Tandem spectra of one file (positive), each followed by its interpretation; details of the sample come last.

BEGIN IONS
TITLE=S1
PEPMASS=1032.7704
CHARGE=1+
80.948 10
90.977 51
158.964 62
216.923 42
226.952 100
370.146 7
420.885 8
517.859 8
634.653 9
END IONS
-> Unassigned. RT = 552 s

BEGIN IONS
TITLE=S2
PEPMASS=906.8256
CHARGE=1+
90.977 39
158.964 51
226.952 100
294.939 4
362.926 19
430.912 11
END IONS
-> No annotation. RT = 552 s

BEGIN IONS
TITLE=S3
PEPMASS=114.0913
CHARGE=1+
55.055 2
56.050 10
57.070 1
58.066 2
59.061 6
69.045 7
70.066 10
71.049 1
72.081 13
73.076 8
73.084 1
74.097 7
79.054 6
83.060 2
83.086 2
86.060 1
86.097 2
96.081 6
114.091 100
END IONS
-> Ion formula C6H12NO+; adduct and structure open. RT = 555 s.
Peak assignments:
  114.091: precursor
  96.081: C6H10N+ loss of H2O
  86.097: C5H12N+ loss of CO
  86.060: C4H8NO+ loss of C2H4
  79.054: C6H7+ loss of H2O + NH3
  72.081: C4H10N+ loss of C2H2O
  70.066: C4H8N+ loss of C2H4O
  58.066: C3H8N+ loss of C3H4O
  57.070: C4H9+ loss of C2H3NO
  56.050: C3H6N+ loss of C3H6O
  55.055: C4H7+ loss of C2H5NO

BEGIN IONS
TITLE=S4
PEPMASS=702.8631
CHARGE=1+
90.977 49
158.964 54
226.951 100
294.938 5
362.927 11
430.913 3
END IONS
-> Unassigned. RT = 557 s

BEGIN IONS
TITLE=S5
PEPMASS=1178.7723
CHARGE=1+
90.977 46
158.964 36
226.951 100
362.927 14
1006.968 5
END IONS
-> No annotation. RT = 557 s

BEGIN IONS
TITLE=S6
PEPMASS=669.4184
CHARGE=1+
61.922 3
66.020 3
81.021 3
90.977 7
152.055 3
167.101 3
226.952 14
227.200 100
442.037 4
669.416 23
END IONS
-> Likely formula C34H62O11 ([M+Na]+, ion C34H62NaO11+). This ion alone may not settle the call. RT = 560 s.
Peak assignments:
  669.416: precursor
  227.200: C14H27O2+

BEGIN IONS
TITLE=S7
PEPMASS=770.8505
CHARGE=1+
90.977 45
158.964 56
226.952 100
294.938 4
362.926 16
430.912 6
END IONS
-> No confident match or formula. RT = 562 s

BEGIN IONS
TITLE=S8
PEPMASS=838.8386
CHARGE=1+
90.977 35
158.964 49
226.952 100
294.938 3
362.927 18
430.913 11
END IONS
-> Unassigned. RT = 563 s

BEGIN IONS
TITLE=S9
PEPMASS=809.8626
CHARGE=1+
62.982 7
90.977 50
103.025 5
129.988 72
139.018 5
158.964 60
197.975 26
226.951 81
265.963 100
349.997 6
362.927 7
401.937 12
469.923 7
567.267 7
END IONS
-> No annotation. RT = 563 s

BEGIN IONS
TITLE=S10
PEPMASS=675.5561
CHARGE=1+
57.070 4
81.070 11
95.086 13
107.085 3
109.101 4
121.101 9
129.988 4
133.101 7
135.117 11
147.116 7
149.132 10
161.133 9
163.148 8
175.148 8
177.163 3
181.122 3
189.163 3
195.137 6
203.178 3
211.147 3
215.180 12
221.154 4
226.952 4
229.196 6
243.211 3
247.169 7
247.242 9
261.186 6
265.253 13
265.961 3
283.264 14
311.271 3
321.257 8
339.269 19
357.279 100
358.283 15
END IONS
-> Ion formula C42H75O6+; adduct and structure open. Class: Steroids and steroid derivatives. RT = 565 s.
Peak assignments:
  357.279: C24H37O2+
  339.269: C24H35O+
  321.257: C24H33+
  283.264: C18H35O2+
  265.253: C18H33O+
  261.186: C17H25O2+
  247.242: C18H31+
  247.169: C16H23O2+
  229.196: C17H25+
  215.180: C16H23+
  195.137: C12H19O2+
  175.148: C13H19+
  163.148: C12H19+
  161.133: C12H17+
  149.132: C11H17+
  147.116: C11H15+
  135.117: C10H15+
  133.101: C10H13+
  121.101: C9H13+
  95.086: C7H11+
  81.070: C6H9+

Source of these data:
Sample origin: Homo sapiens
Instrument: Q Exactive
Method: C18 RP UHPLC positive, Q Exactive
Material: stool
Treatment: stored in buffer
Dataset: Neurogerm Core buffer-stored samples.
